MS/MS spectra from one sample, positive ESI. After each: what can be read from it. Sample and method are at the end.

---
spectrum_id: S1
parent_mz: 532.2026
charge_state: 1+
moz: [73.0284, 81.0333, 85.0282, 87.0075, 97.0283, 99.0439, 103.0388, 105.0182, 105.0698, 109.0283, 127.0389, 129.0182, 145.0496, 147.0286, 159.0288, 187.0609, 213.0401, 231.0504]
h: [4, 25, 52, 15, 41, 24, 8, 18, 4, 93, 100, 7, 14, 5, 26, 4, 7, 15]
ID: Ion C23H34NO13+, likely [M+NH4]+ of C23H30O13; structure open. Observed at 6.1 min.
Assigned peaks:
- 73.0284 C3H5O2+
- 81.0333 C5H5O+
- 85.0282 C4H5O2+
- 87.0075 C3H3O3+
- 97.0283 C5H5O2+
- 99.0439 C5H7O2+
- 103.0388 C4H7O3+
- 105.0182 C3H5O4+
- 105.0698 C8H9+
- 109.0283 C6H5O2+
- 127.0389 C6H7O3+
- 129.0182 C5H5O4+
- 145.0496 C6H9O4+
- 147.0286 C5H7O5+
- 159.0288 C6H7O5+
- 231.0504 C9H11O7+

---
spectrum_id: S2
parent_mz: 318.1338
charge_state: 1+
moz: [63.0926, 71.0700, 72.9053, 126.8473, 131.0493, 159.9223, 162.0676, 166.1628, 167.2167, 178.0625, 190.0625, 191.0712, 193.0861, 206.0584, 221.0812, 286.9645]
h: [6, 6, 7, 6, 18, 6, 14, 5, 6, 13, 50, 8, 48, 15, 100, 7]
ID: Level 3: C17H19NO5 | [M+H]+ | Piperlongumine or isomer | COc1cc(C=CC(=O)N2CCC=CC2=O)cc(OC)c1OC. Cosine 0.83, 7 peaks. Observed at 6.1 min.
Assigned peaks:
- 162.0676 C10H10O2+•
- 178.0625 C10H10O3+•
- 190.0625 C11H10O3+•
- 193.0861 C11H13O3+
- 221.0812 C12H13O4+ loss of C5H7NO

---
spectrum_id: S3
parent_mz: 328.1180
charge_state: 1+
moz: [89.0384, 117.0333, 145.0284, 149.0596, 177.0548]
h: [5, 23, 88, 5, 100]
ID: Composition C18H18NO5+; not identified further. Observed at 6.0 min.
Assigned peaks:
- 89.0384 C7H5+
- 117.0333 C8H5O+
- 145.0284 C9H5O2+
- 149.0596 C9H9O2+
- 177.0548 C10H9O3+

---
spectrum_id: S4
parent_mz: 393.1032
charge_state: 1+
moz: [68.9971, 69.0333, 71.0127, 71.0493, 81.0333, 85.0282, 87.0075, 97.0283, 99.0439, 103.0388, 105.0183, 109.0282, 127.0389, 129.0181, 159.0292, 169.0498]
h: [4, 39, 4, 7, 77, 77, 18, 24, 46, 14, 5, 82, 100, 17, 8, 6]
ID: Composition C15H21O12+; not identified further. Observed at 6.1 min.
Assigned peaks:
- 68.9971 C3HO2+
- 69.0333 C4H5O+
- 71.0127 C3H3O2+
- 71.0493 C4H7O+
- 81.0333 C5H5O+
- 85.0282 C4H5O2+
- 87.0075 C3H3O3+
- 97.0283 C5H5O2+
- 99.0439 C5H7O2+
- 103.0388 C4H7O3+
- 105.0183 C3H5O4+
- 109.0282 C6H5O2+
- 127.0389 C6H7O3+
- 129.0181 C5H5O4+
- 159.0292 C6H7O5+
- 169.0498 C8H9O4+

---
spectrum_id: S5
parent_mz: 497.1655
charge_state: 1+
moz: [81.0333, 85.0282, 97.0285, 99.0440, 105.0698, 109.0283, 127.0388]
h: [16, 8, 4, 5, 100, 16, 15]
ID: Composition C23H29O12+; not identified further. Observed at 6.1 min.
Assigned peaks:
- 81.0333 C5H5O+
- 85.0282 C4H5O2+
- 97.0285 C5H5O2+
- 99.0440 C5H7O2+
- 105.0698 C8H9+
- 109.0283 C6H5O2+
- 127.0388 C6H7O3+

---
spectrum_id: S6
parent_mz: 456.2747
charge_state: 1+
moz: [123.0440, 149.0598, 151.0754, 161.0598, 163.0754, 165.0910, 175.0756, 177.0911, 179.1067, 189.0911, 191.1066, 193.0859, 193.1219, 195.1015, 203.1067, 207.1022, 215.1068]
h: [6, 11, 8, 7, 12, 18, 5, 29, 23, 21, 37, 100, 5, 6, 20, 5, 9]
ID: Composition C27H38NO5+; not identified further. Observed at 6.1 min.
Assigned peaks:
- 123.0440 C7H7O2+
- 149.0598 C9H9O2+
- 151.0754 C9H11O2+
- 161.0598 C10H9O2+
- 163.0754 C10H11O2+
- 165.0910 C10H13O2+
- 175.0756 C11H11O2+
- 177.0911 C11H13O2+
- 179.1067 C11H15O2+
- 189.0911 C12H13O2+
- 191.1066 C12H15O2+
- 193.0859 C11H13O3+
- 193.1219 C12H17O2+
- 195.1015 C11H15O3+
- 203.1067 C13H15O2+
- 207.1022 C12H15O3+
- 215.1068 C14H15O2+

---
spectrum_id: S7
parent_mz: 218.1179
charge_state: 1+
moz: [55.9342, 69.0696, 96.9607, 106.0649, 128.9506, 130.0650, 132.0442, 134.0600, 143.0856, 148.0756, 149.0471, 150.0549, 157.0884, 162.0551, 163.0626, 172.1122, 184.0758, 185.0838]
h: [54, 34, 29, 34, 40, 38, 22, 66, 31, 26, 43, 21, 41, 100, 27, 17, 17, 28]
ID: Ion C13H16NO2+, likely [M+H]+ of C13H15NO2; structure open. Observed at 6.1 min.
Assigned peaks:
- 69.0696 C5H9+
- 106.0649 C7H8N+
- 130.0650 C9H8N+ loss of C4H8O2
- 132.0442 C8H6NO+ loss of C5H10O
- 134.0600 C8H8NO+ loss of C5H8O
- 143.0856 C11H11+ loss of C2H5NO2
- 148.0756 C9H10NO+ loss of C4H6O
- 149.0471 C8H7NO2+•
- 150.0549 C8H8NO2+ loss of C5H8
- 157.0884 C11H11N+•
- 162.0551 C9H8NO2+ loss of C4H8
- 163.0626 C9H9NO2+•
- 172.1122 C12H14N+ loss of CH2O2
- 184.0758 C12H10NO+ loss of CH6O
- 185.0838 C12H11NO+•

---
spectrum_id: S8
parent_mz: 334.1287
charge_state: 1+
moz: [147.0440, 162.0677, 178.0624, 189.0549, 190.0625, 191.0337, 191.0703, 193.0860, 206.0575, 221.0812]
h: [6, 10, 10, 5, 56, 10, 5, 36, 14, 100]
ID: Composition C17H20NO6+; not identified further. Observed at 6.2 min.
Assigned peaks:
- 147.0440 C9H7O2+
- 178.0624 C10H10O3+•
- 189.0549 C11H9O3+
- 190.0625 C11H10O3+•
- 191.0337 C10H7O4+
- 191.0703 C11H11O3+
- 193.0860 C11H13O3+
- 206.0575 C11H10O4+•
- 221.0812 C12H13O4+

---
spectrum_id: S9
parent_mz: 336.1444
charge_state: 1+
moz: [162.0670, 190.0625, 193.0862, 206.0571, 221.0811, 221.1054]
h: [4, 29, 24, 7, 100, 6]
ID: Composition C17H22NO6+; not identified further. Class: Cinnamic acids and derivatives. Observed at 6.1 min.
Assigned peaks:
- 190.0625 C11H10O3+•
- 193.0862 C11H13O3+
- 221.0811 C12H13O4+

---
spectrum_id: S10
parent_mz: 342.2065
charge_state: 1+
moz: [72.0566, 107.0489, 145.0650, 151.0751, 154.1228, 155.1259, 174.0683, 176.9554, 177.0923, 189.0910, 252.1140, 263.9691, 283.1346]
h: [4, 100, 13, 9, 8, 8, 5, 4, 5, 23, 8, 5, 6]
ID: Composition C21H28NO3+; not identified further. Observed at 5.8 min.
Structure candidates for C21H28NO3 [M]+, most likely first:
- CC[N+]1(C)CCc2cc(OC)c(OC)cc2C1Cc1ccc(O)cc1: 0.19
- something else: 0.81
Assigned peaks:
- 107.0489 C7H7O+
- 145.0650 C10H9O+
- 151.0751 C9H11O2+
- 154.1228 C9H16NO+
- 189.0910 C12H13O2+

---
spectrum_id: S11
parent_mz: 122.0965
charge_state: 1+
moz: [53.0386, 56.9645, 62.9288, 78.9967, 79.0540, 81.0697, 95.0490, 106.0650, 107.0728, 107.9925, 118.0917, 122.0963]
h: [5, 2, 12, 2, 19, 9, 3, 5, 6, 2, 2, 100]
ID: Composition C8H12N+; not identified further. Class: Pyridines and derivatives. Observed at 5.9 min.
Assigned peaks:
- 53.0386 C4H5+ loss of C4H7N
- 79.0540 C6H7+ loss of C2H5N
- 81.0697 C6H9+ loss of C2H3N
- 106.0650 C7H8N+ loss of CH4
- 107.0728 C7H9N+•
- 122.0963 C8H12N+ precursor

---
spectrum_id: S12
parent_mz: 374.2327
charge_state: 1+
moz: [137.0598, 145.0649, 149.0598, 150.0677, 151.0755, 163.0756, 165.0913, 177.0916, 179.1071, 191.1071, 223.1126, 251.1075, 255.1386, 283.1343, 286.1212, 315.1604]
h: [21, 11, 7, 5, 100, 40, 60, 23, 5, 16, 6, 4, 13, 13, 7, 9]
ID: Composition C22H32NO4+; not identified further. Class: Stilbenes. Observed at 5.8 min.
Assigned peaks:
- 137.0598 C8H9O2+
- 145.0649 C10H9O+
- 149.0598 C9H9O2+
- 151.0755 C9H11O2+
- 163.0756 C10H11O2+
- 165.0913 C10H13O2+
- 177.0916 C11H13O2+
- 179.1071 C11H15O2+
- 191.1071 C12H15O2+
- 255.1386 C17H19O2+

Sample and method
Species: Piper
Acquired on: Orbitrap ID-X
Preparation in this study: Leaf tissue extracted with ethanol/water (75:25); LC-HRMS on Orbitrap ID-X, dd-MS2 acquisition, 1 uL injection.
Material: leaf
Extract: ethanol/water 75:25
Method: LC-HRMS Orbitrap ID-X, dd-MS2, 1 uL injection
Project: Piper Plants LC-HRMS Screening
MassIVE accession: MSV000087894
